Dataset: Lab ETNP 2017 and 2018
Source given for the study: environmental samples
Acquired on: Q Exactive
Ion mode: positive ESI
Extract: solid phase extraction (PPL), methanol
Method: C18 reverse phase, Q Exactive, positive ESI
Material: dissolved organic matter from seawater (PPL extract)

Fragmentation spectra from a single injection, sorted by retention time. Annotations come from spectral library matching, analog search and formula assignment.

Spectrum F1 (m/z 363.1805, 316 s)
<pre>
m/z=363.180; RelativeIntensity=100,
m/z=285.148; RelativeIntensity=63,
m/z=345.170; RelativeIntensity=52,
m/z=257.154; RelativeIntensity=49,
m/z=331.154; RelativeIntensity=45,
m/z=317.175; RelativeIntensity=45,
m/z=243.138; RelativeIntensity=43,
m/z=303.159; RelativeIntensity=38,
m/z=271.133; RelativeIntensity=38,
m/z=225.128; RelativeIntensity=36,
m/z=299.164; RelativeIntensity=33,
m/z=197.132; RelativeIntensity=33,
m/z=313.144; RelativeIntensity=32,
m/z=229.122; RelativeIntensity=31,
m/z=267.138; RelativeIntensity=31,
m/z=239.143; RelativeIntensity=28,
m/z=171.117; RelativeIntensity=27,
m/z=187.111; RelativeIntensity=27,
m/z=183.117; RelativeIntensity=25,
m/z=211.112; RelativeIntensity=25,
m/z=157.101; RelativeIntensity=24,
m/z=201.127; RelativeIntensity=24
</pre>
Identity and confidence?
The ion is C20H27O6+.
Peaks:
157.101 C12H13+
171.117 C13H15+
183.117 C14H15+
187.111 C13H15O+
197.132 C15H17+
201.127 C14H17O+
211.112 C15H15O+
225.128 C16H17O+
229.122 C15H17O2+
239.143 C17H19O+
243.138 C16H19O2+
257.154 C17H21O2+
267.138 C18H19O2+
271.133 C17H19O3+
285.148 C18H21O3+
299.164 C19H23O3+
303.159 C18H23O4+
313.144 C19H21O4+
317.175 C19H25O4+
331.154 C19H23O5+
345.170 C20H25O5+
363.180 C20H27O6+ precursor

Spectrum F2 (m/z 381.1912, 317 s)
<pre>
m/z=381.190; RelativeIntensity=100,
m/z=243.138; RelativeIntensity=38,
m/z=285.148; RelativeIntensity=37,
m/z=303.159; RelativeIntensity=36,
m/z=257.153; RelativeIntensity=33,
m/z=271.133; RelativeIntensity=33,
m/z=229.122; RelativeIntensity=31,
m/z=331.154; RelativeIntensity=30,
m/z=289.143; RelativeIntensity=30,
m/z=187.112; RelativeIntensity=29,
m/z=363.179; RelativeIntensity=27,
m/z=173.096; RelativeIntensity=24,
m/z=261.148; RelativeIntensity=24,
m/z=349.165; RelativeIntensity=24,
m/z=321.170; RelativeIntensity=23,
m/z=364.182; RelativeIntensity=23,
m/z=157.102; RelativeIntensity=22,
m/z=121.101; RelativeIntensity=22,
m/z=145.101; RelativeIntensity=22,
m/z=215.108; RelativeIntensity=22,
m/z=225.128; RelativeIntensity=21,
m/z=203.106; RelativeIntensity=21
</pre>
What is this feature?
Likely formula C20H28O7 ([M+H]+, ion C20H29O7+).
Peaks:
121.101 C9H13+
145.101 C11H13+
157.102 C12H13+
173.096 C12H13O+
187.112 C13H15O+
203.106 C13H15O2+
215.108 C14H15O2+
229.122 C15H17O2+
243.138 C16H19O2+
257.153 C17H21O2+
261.148 C16H21O3+
271.133 C17H19O3+
285.148 C18H21O3+
289.143 C17H21O4+
303.159 C18H23O4+
321.170 C18H25O5+
331.154 C19H23O5+
349.165 C19H25O6+
363.179 C20H27O6+
381.190 C20H29O7+ precursor

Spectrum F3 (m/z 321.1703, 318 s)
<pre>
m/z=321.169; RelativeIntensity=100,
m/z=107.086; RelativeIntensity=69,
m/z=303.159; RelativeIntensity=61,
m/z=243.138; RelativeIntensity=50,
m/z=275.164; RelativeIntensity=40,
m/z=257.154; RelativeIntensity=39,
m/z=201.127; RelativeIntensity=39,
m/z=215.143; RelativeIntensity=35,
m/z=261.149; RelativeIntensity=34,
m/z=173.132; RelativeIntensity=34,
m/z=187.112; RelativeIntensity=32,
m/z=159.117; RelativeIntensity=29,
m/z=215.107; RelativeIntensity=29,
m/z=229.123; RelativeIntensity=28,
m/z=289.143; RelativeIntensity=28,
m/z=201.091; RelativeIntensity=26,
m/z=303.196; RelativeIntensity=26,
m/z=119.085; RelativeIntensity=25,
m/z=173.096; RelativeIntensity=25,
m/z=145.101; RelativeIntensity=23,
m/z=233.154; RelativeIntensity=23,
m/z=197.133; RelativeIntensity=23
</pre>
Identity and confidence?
The ion is C18H25O5+.
Peaks:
107.086 C8H11+
119.085 C9H11+
145.101 C11H13+
159.117 C12H15+
173.096 C12H13O+
173.132 C13H17+
187.112 C13H15O+
197.133 C15H17+
201.091 C13H13O2+
201.127 C14H17O+
215.107 C14H15O2+
215.143 C15H19O+
229.123 C15H17O2+
233.154 C15H21O2+
243.138 C16H19O2+
257.154 C17H21O2+
261.149 C16H21O3+
275.164 C17H23O3+
289.143 C17H21O4+
303.159 C18H23O4+
321.169 C18H25O5+ precursor

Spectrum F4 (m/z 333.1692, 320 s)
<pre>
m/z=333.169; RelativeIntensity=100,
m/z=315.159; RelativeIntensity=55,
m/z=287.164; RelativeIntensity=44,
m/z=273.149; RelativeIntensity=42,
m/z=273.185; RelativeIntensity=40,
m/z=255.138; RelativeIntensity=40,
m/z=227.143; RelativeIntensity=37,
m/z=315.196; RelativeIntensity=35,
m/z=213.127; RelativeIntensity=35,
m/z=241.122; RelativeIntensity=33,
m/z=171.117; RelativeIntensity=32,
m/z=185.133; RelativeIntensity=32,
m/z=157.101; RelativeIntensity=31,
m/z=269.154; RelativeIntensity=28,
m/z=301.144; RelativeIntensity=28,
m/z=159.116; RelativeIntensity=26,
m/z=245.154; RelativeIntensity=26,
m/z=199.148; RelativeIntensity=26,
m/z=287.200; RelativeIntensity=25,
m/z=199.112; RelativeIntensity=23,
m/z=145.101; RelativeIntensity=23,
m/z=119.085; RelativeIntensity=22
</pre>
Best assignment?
The ion is C19H25O5+.
Peaks:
119.085 C9H11+
145.101 C11H13+
157.101 C12H13+
159.116 C12H15+
171.117 C13H15+
185.133 C14H17+
199.112 C14H15O+
199.148 C15H19+
213.127 C15H17O+
227.143 C16H19O+
241.122 C16H17O2+
245.154 C16H21O2+
255.138 C17H19O2+
269.154 C18H21O2+
273.149 C17H21O3+
287.164 C18H23O3+
301.144 C18H21O4+
315.159 C19H23O4+
333.169 C19H25O5+ precursor

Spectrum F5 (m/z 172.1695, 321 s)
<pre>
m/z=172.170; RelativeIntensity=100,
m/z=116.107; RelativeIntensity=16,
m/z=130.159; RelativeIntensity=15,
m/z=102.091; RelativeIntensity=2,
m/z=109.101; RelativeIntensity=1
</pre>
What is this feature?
Likely formula C10H21NO ([M+H]+, ion C10H22NO+). Likely class: Carboxylic acids and derivatives.
Peaks:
102.091 C5H12NO+
109.101 C8H13+
116.107 C6H14NO+
130.159 C8H20N+
172.170 C10H22NO+ precursor
Possible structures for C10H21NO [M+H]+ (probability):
0.17 N,N-Dibutylacetamide, CCCCN(CCCC)C(C)=O
0.83 other

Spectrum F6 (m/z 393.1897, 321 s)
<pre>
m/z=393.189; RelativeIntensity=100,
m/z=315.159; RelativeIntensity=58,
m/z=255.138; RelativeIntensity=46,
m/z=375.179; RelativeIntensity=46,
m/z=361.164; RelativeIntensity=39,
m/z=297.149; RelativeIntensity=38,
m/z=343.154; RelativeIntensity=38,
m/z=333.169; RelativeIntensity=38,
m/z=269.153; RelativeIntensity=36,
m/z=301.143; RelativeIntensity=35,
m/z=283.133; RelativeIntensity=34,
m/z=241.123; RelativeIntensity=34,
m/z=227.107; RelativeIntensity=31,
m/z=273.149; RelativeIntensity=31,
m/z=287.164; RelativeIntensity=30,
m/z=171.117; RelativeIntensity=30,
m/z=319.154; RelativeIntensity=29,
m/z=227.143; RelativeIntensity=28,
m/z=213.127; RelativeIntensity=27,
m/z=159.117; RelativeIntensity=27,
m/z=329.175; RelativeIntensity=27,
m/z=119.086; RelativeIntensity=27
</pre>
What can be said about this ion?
The ion is C21H29O7+.
Peaks:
119.086 C9H11+
159.117 C12H15+
171.117 C13H15+
213.127 C15H17O+
227.107 C15H15O2+
227.143 C16H19O+
241.123 C16H17O2+
255.138 C17H19O2+
269.153 C18H21O2+
273.149 C17H21O3+
283.133 C18H19O3+
287.164 C18H23O3+
297.149 C19H21O3+
301.143 C18H21O4+
315.159 C19H23O4+
319.154 C18H23O5+
329.175 C20H25O4+
333.169 C19H25O5+
343.154 C20H23O5+
361.164 C20H25O6+
375.179 C21H27O6+
393.189 C21H29O7+ precursor

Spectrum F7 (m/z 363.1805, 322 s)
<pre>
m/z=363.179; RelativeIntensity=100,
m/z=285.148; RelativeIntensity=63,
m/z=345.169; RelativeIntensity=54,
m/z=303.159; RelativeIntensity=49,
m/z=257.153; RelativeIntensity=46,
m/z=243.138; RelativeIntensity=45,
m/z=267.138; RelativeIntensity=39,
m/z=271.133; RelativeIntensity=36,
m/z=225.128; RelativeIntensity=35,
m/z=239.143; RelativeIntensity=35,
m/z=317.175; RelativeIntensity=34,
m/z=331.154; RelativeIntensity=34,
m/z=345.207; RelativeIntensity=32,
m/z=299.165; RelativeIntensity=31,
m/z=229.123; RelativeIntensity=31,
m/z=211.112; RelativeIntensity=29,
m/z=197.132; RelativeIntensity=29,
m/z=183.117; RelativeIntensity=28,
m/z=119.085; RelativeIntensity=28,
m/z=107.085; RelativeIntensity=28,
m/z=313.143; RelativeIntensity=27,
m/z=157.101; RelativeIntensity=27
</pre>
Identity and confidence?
Likely formula C20H26O6 ([M+H]+, ion C20H27O6+).
Peaks:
107.085 C8H11+
119.085 C9H11+
157.101 C12H13+
183.117 C14H15+
197.132 C15H17+
211.112 C15H15O+
225.128 C16H17O+
229.123 C15H17O2+
239.143 C17H19O+
243.138 C16H19O2+
257.153 C17H21O2+
267.138 C18H19O2+
271.133 C17H19O3+
285.148 C18H21O3+
299.165 C19H23O3+
303.159 C18H23O4+
313.143 C19H21O4+
317.175 C19H25O4+
331.154 C19H23O5+
345.169 C20H25O5+
363.179 C20H27O6+ precursor

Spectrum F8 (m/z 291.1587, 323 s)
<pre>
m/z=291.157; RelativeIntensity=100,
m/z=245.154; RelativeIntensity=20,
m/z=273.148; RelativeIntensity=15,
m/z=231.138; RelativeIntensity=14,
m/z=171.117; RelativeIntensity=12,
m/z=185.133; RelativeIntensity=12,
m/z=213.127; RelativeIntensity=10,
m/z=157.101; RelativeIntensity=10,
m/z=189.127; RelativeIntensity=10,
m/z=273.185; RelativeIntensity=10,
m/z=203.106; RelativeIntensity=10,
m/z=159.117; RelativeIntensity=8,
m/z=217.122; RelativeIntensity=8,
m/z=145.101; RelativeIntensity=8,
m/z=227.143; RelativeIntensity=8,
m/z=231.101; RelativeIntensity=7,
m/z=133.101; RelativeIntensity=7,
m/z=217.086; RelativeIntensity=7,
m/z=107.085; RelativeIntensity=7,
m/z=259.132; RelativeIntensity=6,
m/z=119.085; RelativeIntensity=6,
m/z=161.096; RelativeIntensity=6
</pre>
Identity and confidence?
Unknown.

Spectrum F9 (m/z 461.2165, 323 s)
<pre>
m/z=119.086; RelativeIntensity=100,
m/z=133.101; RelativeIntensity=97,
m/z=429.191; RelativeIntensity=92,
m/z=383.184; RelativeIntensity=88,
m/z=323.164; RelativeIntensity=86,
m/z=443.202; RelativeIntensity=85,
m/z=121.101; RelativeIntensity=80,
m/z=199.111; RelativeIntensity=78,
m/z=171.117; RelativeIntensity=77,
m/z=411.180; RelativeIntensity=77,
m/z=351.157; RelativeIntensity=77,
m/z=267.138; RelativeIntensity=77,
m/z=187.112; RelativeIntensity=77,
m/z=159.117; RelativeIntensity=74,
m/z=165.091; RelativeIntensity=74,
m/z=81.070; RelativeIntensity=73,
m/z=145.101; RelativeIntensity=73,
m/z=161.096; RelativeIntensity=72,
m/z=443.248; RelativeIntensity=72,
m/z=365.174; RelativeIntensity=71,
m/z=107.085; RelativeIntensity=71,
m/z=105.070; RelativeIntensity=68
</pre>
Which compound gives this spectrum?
The ion is C25H33O8+.
Peaks:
81.070 C6H9+
105.070 C8H9+
107.085 C8H11+
119.086 C9H11+
121.101 C9H13+
133.101 C10H13+
145.101 C11H13+
159.117 C12H15+
161.096 C11H13O+
165.091 C10H13O2+
171.117 C13H15+
187.112 C13H15O+
199.111 C14H15O+
267.138 C18H19O2+
323.164 C21H23O3+
365.174 C23H25O4+
383.184 C23H27O5+
411.180 C24H27O6+
429.191 C24H29O7+

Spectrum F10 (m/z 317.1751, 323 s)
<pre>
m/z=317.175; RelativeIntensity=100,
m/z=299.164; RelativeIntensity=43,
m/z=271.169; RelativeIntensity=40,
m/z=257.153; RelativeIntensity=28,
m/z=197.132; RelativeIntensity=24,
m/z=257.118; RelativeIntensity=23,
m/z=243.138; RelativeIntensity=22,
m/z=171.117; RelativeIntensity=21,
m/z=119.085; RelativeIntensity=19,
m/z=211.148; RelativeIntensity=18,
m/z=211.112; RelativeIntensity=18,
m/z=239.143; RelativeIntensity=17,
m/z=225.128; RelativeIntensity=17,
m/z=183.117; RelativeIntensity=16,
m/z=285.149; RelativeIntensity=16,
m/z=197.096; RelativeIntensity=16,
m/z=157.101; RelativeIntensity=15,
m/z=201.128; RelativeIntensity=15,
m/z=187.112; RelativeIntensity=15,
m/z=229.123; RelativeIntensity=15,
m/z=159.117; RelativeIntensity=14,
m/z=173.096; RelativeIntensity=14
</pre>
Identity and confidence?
The ion is C19H25O4+.
Peaks:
119.085 C9H11+
157.101 C12H13+
159.117 C12H15+
171.117 C13H15+
173.096 C12H13O+
183.117 C14H15+
187.112 C13H15O+
197.096 C14H13O+
197.132 C15H17+
201.128 C14H17O+
211.112 C15H15O+
211.148 C16H19+
225.128 C16H17O+
229.123 C15H17O2+
239.143 C17H19O+
243.138 C16H19O2+
257.118 C16H17O3+
257.153 C17H21O2+
271.169 C18H23O2+
285.149 C18H21O3+
299.164 C19H23O3+
317.175 C19H25O4+ precursor

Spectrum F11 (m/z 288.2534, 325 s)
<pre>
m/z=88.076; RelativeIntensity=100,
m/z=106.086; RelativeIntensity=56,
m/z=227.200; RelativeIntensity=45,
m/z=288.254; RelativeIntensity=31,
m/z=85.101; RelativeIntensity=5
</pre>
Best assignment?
[M+H]+ of Lauryl diethanolamide (C16H33NO3); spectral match. CCCCCCCCCCCC(=O)N(CCO)CCO Branching and double-bond position are not determined by this spectrum. Compound class: Fatty Acyls.
Peaks:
85.101 C6H13+
88.076 C4H10NO+
106.086 C4H12NO2+
227.200 C14H27O2+
288.254 C16H34NO3+ precursor

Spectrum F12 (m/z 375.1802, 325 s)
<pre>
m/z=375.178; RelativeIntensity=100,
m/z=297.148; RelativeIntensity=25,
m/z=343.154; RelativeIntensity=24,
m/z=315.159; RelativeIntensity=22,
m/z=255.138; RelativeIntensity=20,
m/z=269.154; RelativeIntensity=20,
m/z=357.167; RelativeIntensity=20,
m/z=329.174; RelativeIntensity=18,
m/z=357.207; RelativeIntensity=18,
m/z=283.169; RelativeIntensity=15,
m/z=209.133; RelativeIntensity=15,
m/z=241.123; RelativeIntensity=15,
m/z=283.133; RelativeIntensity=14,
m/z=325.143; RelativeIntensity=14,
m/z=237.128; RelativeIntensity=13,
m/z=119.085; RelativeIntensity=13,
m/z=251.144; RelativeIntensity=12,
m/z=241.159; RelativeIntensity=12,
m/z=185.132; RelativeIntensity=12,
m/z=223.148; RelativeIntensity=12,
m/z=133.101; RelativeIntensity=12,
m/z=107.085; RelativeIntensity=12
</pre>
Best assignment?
The ion is C21H27O6+.
Peaks:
107.085 C8H11+
119.085 C9H11+
133.101 C10H13+
185.132 C14H17+
209.133 C16H17+
223.148 C17H19+
237.128 C17H17O+
241.123 C16H17O2+
241.159 C17H21O+
251.144 C18H19O+
255.138 C17H19O2+
269.154 C18H21O2+
283.133 C18H19O3+
283.169 C19H23O2+
297.148 C19H21O3+
315.159 C19H23O4+
325.143 C20H21O4+
329.174 C20H25O4+
343.154 C20H23O5+
375.178 C21H27O6+ precursor
